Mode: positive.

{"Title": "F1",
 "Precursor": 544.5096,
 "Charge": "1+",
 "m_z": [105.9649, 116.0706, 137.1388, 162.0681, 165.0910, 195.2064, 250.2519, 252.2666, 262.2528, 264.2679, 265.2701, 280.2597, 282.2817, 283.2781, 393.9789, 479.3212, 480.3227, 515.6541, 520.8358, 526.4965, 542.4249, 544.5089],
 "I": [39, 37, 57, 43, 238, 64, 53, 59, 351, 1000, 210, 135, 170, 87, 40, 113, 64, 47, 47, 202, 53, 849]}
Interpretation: Best ion formula, uncertain: C36H66NO2+. Confidence 0.74. tR 568 s.
Peaks:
  544.5089 = C36H66NO2+ (precursor)
  526.4965 = C36H64NO+ (loss of H2O)
  280.2597 = C18H34NO+
  264.2679 = C18H34N+
  262.2528 = C18H32N+
  252.2666 = C17H34N+
  250.2519 = C17H32N+
  165.0910 = C10H13O2+

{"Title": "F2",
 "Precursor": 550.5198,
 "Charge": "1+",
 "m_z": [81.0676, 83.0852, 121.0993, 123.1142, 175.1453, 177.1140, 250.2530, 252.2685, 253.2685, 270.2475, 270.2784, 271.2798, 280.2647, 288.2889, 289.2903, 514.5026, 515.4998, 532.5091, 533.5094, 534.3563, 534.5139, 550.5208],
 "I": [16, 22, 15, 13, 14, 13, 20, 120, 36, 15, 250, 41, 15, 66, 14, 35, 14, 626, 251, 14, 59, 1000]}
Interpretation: Likely formula C35H67NO3 ([M+H]+, ion C35H68NO3+). Class: Sphingolipids. Confidence 0.98. tR 561 s.
Peaks:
  550.5208 = C35H68NO3+ (precursor)
  532.5091 = C35H66NO2+ (loss of H2O)
  288.2889 = C17H38NO2+
  270.2784 = C17H36NO+
  252.2685 = C17H34N+

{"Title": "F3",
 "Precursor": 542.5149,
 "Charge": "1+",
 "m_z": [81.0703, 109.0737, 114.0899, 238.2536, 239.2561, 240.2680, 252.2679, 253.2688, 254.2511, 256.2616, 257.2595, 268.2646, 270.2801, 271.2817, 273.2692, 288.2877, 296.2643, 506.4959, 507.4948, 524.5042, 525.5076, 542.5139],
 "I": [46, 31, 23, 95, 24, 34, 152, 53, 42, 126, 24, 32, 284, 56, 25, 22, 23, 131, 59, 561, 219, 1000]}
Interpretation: Likely formula C33H67NO4 ([M+H]+, ion C33H68NO4+). Class: Sphingolipids. Confidence 0.95. tR 545 s.
Peaks:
  542.5139 = C33H68NO4+ (precursor)
  524.5042 = C33H66NO3+ (loss of H2O)
  256.2616 = C16H34NO+
  252.2679 = C17H34N+
  240.2680 = C16H34N+
  114.0899 = C6H12NO+
  81.0703 = C6H9+

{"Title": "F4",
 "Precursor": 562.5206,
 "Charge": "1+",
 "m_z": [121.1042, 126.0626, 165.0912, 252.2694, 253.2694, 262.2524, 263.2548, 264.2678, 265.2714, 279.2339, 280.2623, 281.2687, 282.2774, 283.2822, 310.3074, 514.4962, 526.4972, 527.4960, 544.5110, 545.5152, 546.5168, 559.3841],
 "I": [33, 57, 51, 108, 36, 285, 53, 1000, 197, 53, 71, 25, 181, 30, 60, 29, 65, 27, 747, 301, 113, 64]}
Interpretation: ceramide; Cer 18:1;O2/18:2; C36H67NO3; [M+H]+. tR 567 s.
Peaks:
  526.4972 = C36H64NO+ (loss of 2 H2O)
  310.3074 = C20H40NO+
  282.2774 = C18H36NO+
  280.2623 = C18H34NO+
  264.2678 = C18H34N+
  262.2524 = C18H32N+
  165.0912 = C10H13O2+

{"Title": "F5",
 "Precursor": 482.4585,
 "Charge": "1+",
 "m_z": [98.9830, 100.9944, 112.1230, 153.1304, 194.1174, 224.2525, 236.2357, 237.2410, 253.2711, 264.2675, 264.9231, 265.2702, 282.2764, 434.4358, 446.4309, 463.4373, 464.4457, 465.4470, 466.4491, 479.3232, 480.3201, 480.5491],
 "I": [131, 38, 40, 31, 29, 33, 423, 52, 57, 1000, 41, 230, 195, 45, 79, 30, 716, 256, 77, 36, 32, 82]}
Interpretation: ceramide; Cer 30:1;O2; C30H59NO3; [M+H]+. tR 529 s.
Peaks:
  464.4457 = C30H58NO2+ (loss of H2O)
  446.4309 = C30H56NO+ (loss of 2 H2O)
  434.4358 = C29H56NO+ (loss of CH4O2)
  282.2764 = C18H36NO+
  264.2675 = C18H34N+
  236.2357 = C16H30N+

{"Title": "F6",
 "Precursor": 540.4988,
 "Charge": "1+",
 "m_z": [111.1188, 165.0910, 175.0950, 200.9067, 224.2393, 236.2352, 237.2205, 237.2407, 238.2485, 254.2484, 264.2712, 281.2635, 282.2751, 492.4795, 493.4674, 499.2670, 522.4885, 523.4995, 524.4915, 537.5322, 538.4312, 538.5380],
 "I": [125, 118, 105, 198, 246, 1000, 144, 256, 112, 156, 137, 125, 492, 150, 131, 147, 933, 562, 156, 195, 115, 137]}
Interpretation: Ion formula C33H66NO4+; adduct and structure open. Confidence 0.96. tR 535 s.
Peaks:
  522.4885 = C33H64NO3+ (loss of H2O)
  282.2751 = C18H36NO+
  254.2484 = C16H32NO+
  237.2205 = C16H29O+
  236.2352 = C16H30N+
  175.0950 = C8H15O4+
  165.0910 = C10H13O2+

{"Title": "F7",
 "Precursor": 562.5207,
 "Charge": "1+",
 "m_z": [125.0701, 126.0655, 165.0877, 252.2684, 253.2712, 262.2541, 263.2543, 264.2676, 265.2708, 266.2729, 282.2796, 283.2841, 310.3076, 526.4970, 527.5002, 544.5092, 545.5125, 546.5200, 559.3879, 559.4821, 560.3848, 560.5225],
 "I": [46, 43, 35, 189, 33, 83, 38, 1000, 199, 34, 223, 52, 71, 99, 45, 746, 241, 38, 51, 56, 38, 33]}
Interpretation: Head-group and chain ions give ceramide: Cer 18:1;O2/18:2, C36H67NO3, [M+H]+. tR 566 s.
Peaks:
  544.5092 = C36H66NO2+ (loss of H2O)
  526.4970 = C36H64NO+ (loss of 2 H2O)
  310.3076 = C20H40NO+
  282.2796 = C18H36NO+
  264.2676 = C18H34N+
  252.2684 = C17H34N+

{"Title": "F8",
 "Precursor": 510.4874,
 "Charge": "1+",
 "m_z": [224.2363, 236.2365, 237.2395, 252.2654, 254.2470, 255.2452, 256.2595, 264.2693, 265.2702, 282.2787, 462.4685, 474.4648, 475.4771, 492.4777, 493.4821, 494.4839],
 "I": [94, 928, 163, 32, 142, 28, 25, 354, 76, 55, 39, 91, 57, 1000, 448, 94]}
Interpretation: [M+H]+ of Cer 32:1;O2, C32H63NO3 (rule-based lipid annotation). tR 560 s.
Peaks:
  492.4777 = C32H62NO2+ (loss of H2O)
  474.4648 = C32H60NO+ (loss of 2 H2O)
  282.2787 = C18H36NO+
  254.2470 = C16H32NO+
  236.2365 = C16H30N+
  224.2363 = C15H30N+

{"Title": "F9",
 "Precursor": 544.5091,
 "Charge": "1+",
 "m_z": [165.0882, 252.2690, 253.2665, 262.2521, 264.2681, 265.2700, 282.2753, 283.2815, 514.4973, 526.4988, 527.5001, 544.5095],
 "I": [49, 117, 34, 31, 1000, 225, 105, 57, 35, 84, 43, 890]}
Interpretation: Ion formula C36H66NO2+; adduct and structure open. Class: Sphingolipids. Confidence 0.98. tR 570 s.
Peaks:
  544.5095 = C36H66NO2+ (precursor)
  526.4988 = C36H64NO+ (loss of H2O)
  282.2753 = C18H36NO+
  264.2681 = C18H34N+
  252.2690 = C17H34N+

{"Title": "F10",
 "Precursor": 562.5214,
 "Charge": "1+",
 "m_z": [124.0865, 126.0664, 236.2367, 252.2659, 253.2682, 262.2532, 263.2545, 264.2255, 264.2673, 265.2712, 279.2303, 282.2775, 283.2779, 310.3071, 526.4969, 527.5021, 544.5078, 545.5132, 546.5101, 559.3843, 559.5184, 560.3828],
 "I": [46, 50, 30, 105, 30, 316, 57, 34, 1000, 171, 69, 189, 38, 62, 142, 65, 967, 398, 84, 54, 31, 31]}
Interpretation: Likely formula C36H67NO3 ([M+H]+, ion C36H68NO3+). Class: Sphingolipids. Confidence 0.98. tR 567 s.
Peaks:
  544.5078 = C36H66NO2+ (loss of H2O)
  526.4969 = C36H64NO+ (loss of 2 H2O)
  310.3071 = C20H40NO+
  282.2775 = C18H36NO+
  279.2303 = C18H31O2+
  264.2673 = C18H34N+
  262.2532 = C18H32N+
  252.2659 = C17H34N+

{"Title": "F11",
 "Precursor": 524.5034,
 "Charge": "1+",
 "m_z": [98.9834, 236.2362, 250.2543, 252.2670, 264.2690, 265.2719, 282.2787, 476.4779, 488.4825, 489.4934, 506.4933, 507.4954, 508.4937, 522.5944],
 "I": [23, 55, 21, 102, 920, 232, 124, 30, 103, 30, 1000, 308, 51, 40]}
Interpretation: Level 3: Cer 18:1;O2/15:0 | C33H65NO3 | [M+H]+. Double-bond positions are not determined. tR 572 s.
Peaks:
  506.4933 = C33H64NO2+ (loss of H2O)
  488.4825 = C33H62NO+ (loss of 2 H2O)
  282.2787 = C18H36NO+
  264.2690 = C18H34N+
  252.2670 = C17H34N+
  236.2362 = C16H30N+

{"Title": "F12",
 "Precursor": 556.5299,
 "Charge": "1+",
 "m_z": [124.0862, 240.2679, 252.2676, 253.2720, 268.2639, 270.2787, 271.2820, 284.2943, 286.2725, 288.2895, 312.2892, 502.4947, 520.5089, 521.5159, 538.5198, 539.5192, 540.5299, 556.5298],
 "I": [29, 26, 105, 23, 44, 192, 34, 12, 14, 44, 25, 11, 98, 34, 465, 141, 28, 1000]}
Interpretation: Likely formula C34H69NO4 ([M+H]+, ion C34H70NO4+). Class: Sphingolipids. Confidence 0.99. tR 558 s.
Peaks:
  556.5298 = C34H70NO4+ (precursor)
  538.5198 = C34H68NO3+ (loss of H2O)
  520.5089 = C34H66NO2+ (loss of 2 H2O)
  312.2892 = C19H38NO2+
  288.2895 = C17H38NO2+
  270.2787 = C17H36NO+
  268.2639 = C17H34NO+
  252.2676 = C17H34N+
  240.2679 = C16H34N+

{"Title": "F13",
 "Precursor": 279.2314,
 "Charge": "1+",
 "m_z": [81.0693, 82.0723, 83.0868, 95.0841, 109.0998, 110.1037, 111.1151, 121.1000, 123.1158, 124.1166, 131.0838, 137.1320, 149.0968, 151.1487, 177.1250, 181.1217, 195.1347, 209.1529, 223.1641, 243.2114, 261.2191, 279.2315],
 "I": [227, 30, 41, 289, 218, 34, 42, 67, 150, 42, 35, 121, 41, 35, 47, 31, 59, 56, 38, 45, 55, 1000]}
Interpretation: Ion formula C18H31O2+; adduct and structure open. Class: Fatty Acyls. Confidence 1.00. tR 539 s.
Peaks:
  279.2315 = C18H31O2+ (precursor)
  261.2191 = C18H29O+ (loss of H2O)
  209.1529 = C13H21O2+ (loss of C5H10)
  181.1217 = C11H17O2+ (loss of C7H14)
  177.1250 = C12H17O+
  137.1320 = C10H17+
  131.0838 = C10H11+
  123.1158 = C9H15+
  121.1000 = C9H13+
  111.1151 = C8H15+
  109.0998 = C8H13+
  95.0841 = C7H11+
  81.0693 = C6H9+

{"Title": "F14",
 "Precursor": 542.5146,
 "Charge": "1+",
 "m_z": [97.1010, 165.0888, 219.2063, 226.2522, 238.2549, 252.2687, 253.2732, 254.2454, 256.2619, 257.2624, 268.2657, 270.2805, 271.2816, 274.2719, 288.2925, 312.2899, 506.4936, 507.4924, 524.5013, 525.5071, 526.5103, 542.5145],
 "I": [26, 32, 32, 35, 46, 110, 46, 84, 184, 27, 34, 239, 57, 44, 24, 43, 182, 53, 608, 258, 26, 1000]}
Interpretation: Likely formula C33H67NO4 ([M+H]+, ion C33H68NO4+). Class: Sphingolipids. Confidence 0.95. tR 546 s.
Peaks:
  542.5145 = C33H68NO4+ (precursor)
  524.5013 = C33H66NO3+ (loss of H2O)
  506.4936 = C33H64NO2+ (loss of 2 H2O)
  312.2899 = C19H38NO2+
  274.2719 = C16H36NO2+
  256.2619 = C16H34NO+
  254.2454 = C16H32NO+
  252.2687 = C17H34N+
  226.2522 = C15H32N+
  165.0888 = C10H13O2+
  97.1010 = C7H13+

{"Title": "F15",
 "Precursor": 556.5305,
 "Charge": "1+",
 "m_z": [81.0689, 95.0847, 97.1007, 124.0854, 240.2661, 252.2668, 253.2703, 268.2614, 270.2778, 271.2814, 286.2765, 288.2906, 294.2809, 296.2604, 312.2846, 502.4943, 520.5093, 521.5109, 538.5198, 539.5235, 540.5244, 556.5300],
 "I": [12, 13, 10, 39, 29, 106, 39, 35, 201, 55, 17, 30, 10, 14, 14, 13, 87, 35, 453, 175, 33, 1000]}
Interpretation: Likely formula C34H69NO4 ([M+H]+, ion C34H70NO4+). Class: Sphingolipids. Confidence 0.99. tR 558 s.
Peaks:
  556.5300 = C34H70NO4+ (precursor)
  538.5198 = C34H68NO3+ (loss of H2O)
  520.5093 = C34H66NO2+ (loss of 2 H2O)
  270.2778 = C17H36NO+
  268.2614 = C17H34NO+
  252.2668 = C17H34N+
  240.2661 = C16H34N+

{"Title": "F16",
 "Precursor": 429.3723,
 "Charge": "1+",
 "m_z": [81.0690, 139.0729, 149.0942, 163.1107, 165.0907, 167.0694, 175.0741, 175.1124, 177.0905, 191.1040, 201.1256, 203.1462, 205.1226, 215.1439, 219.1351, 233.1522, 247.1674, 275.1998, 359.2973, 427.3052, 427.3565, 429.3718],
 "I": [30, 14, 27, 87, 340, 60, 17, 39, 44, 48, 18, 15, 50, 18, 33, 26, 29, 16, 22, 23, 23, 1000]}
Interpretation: Ion formula C29H49O2+; adduct and structure open. Class: Prenol lipids. Confidence 0.99. tR 547 s.
Candidates, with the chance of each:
  Cc1c(C)c2c(c(C)c1O)C=CC(C)(CCCC(C)CCCC(C)CCCC(C)C)O2 as [M+H]+ 12%
  Tocopherylquinone, CC1=C(C)C(=O)C(CCC(C)(O)CCCC(C)CCCC(C)CCCC(C)C)=C(C)C1=O as [M+H-H2O]+ 9%
  Cc1c(C)c2c(c(C)c1O)CCC(C)(CCCC(C)CCCC(C)CCCC(C)(C)O)O2 as [M+H-H2O]+ 4%
  13-hydroxy-alpha-tocopherol, Cc1c(C)c2c(c(C)c1O)CCC(C)(CCCC(C)CCCC(C)CCCC(C)CO)O2 as [M+H-H2O]+ 3%
  other 72%
Peaks:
  429.3718 = C29H49O2+ (precursor)
  275.1998 = C18H27O2+
  247.1674 = C16H23O2+
  233.1522 = C15H21O2+
  219.1351 = C14H19O2+
  205.1226 = C13H17O2+
  201.1256 = C14H17O+
  191.1040 = C12H15O2+
  177.0905 = C11H13O2+
  175.0741 = C11H11O2+
  165.0907 = C10H13O2+
  163.1107 = C11H15O+
  149.0942 = C10H13O+
  81.0690 = C6H9+

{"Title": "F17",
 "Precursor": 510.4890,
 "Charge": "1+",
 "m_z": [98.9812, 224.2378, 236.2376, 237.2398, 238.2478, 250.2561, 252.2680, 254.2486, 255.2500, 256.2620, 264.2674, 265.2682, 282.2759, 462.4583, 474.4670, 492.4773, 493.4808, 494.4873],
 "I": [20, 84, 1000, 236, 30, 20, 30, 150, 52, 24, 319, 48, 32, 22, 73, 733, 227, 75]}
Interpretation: Cer 32:1;O2, C32H63NO3, [M+H]+; ceramide by its class-specific fragments. tR 561 s.
Peaks:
  492.4773 = C32H62NO2+ (loss of H2O)
  474.4670 = C32H60NO+ (loss of 2 H2O)
  264.2674 = C18H34N+
  236.2376 = C16H30N+
  224.2378 = C15H30N+

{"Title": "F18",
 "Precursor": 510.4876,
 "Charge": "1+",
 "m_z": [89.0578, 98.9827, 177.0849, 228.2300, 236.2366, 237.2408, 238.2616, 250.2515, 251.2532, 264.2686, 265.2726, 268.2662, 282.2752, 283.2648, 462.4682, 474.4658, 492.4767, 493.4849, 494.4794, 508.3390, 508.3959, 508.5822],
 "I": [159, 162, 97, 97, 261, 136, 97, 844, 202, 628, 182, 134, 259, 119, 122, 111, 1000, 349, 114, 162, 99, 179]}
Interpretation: Cer 32:1;O2, C32H63NO3, [M+H]+; ceramide by its class-specific fragments. tR 556 s.
Peaks:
  492.4767 = C32H62NO2+ (loss of H2O)
  474.4658 = C32H60NO+ (loss of 2 H2O)
  282.2752 = C18H36NO+
  264.2686 = C18H34N+
  250.2515 = C17H32N+
  236.2366 = C16H30N+
  228.2300 = C14H30NO+

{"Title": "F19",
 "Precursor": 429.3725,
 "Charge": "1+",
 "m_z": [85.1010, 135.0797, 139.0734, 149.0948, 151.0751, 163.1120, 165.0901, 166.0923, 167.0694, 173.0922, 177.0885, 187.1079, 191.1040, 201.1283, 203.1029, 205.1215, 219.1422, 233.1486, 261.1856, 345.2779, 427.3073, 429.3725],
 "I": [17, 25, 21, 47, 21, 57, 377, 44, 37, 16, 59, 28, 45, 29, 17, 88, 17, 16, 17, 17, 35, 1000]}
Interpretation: Ion formula C29H49O2+; adduct and structure open. Class: Prenol lipids. Confidence 0.99. tR 548 s.
Candidates, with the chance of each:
  Cc1c(C)c2c(c(C)c1O)C=CC(C)(CCCC(C)CCCC(C)CCCC(C)C)O2 as [M+H]+ 12%
  Tocopherylquinone, CC1=C(C)C(=O)C(CCC(C)(O)CCCC(C)CCCC(C)CCCC(C)C)=C(C)C1=O as [M+H-H2O]+ 9%
  Cc1c(C)c2c(c(C)c1O)CCC(C)(CCCC(C)CCCC(C)CCCC(C)(C)O)O2 as [M+H-H2O]+ 4%
  13-hydroxy-alpha-tocopherol, Cc1c(C)c2c(c(C)c1O)CCC(C)(CCCC(C)CCCC(C)CCCC(C)CO)O2 as [M+H-H2O]+ 3%
  other 72%
Peaks:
  429.3725 = C29H49O2+ (precursor)
  345.2779 = C23H37O2+ (loss of C6H12)
  205.1215 = C13H17O2+
  191.1040 = C12H15O2+
  177.0885 = C11H13O2+
  165.0901 = C10H13O2+
  163.1120 = C11H15O+
  151.0751 = C9H11O2+
  149.0948 = C10H13O+
  139.0734 = C8H11O2+
  135.0797 = C9H11O+
  85.1010 = C6H13+

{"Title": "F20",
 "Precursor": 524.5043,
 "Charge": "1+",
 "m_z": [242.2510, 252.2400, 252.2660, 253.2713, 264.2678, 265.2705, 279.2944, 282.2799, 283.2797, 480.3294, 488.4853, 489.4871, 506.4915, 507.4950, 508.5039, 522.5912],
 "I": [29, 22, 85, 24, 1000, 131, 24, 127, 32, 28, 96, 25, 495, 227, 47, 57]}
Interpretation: [M+H]+ of Cer 18:1;O2/15:0, C33H65NO3 (rule-based lipid annotation). tR 571 s.
Peaks:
  506.4915 = C33H64NO2+ (loss of H2O)
  264.2678 = C18H34N+
  252.2660 = C17H34N+

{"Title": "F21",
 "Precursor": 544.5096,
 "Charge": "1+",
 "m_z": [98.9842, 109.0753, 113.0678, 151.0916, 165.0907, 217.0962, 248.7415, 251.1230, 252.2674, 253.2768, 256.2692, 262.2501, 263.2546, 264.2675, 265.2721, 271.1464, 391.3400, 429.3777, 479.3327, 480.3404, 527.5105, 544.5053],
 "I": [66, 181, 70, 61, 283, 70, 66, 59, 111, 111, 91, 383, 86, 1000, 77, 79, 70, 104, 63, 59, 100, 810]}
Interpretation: Best ion formula, uncertain: C36H66NO2+. Confidence 0.53. tR 568 s.
Peaks:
  544.5053 = C36H66NO2+ (precursor)
  264.2675 = C18H34N+
  262.2501 = C18H32N+
  252.2674 = C17H34N+
  165.0907 = C10H13O2+

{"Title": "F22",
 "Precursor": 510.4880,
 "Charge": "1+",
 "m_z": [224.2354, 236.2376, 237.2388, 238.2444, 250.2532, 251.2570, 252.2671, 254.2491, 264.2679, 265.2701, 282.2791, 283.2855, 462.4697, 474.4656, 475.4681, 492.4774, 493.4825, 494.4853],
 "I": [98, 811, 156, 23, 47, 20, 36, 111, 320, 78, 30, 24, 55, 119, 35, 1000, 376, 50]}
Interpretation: [M+H]+ of Cer 32:1;O2, C32H63NO3 (rule-based lipid annotation). tR 559 s.
Peaks:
  492.4774 = C32H62NO2+ (loss of H2O)
  474.4656 = C32H60NO+ (loss of 2 H2O)
  264.2679 = C18H34N+
  250.2532 = C17H32N+
  236.2376 = C16H30N+
  224.2354 = C15H30N+

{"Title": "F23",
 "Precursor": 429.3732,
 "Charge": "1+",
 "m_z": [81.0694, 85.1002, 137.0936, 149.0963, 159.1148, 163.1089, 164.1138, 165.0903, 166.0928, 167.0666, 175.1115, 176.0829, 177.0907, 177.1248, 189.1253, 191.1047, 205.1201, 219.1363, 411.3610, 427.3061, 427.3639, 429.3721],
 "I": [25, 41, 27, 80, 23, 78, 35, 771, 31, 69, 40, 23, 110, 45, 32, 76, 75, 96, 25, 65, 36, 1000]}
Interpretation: Best ion formula, uncertain: C29H49O2+. Confidence 0.80. tR 546 s.
Peaks:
  429.3721 = C29H49O2+ (precursor)
  219.1363 = C14H19O2+
  205.1201 = C13H17O2+
  191.1047 = C12H15O2+
  189.1253 = C13H17O+
  177.0907 = C11H13O2+
  175.1115 = C12H15O+
  165.0903 = C10H13O2+
  149.0963 = C10H13O+
  85.1002 = C6H13+

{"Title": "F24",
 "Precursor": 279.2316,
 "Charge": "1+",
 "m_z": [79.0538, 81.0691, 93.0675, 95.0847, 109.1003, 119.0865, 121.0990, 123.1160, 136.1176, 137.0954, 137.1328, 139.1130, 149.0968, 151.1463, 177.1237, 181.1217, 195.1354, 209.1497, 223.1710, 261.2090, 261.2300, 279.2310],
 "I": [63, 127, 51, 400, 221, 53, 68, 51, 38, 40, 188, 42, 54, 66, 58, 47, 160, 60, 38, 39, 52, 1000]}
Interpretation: Ion formula C18H31O2+; adduct and structure open. Confidence 1.00. tR 538 s.
Peaks:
  279.2310 = C18H31O2+ (precursor)
  195.1354 = C12H19O2+ (loss of C6H12)
  181.1217 = C11H17O2+ (loss of C7H14)
  151.1463 = C11H19+
  137.1328 = C10H17+
  137.0954 = C9H13O+
  123.1160 = C9H15+
  109.1003 = C8H13+
  95.0847 = C7H11+
  81.0691 = C6H9+
  79.0538 = C6H7+

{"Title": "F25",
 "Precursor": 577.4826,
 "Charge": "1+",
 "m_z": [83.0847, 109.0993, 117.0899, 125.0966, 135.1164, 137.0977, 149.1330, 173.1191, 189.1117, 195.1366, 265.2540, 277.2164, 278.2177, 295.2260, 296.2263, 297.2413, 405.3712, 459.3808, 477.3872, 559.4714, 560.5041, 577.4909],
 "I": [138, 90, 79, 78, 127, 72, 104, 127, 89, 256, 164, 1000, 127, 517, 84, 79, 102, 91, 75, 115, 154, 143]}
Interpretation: Ion formula C36H65O5+; adduct and structure open. Confidence 0.98. tR 516 s.
Peaks:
  559.4714 = C36H63O4+ (loss of H2O)
  477.3872 = C30H53O4+
  459.3808 = C30H51O3+
  405.3712 = C27H49O2+
  297.2413 = C18H33O3+
  295.2260 = C18H31O3+
  277.2164 = C18H29O2+
  195.1366 = C12H19O2+
  189.1117 = C9H17O4+
  135.1164 = C10H15+
  125.0966 = C8H13O+
  117.0899 = C6H13O2+
  109.0993 = C8H13+
  83.0847 = C6H11+

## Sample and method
Sample origin: Homo sapiens
Mass spectrometer: maXis
Study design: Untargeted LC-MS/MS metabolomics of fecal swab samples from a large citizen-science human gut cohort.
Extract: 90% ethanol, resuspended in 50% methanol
Clinical group: unhealthy (not otherwise specified)
Material: feces
Title: AmericanGut3K dataset
Tags: Fecal
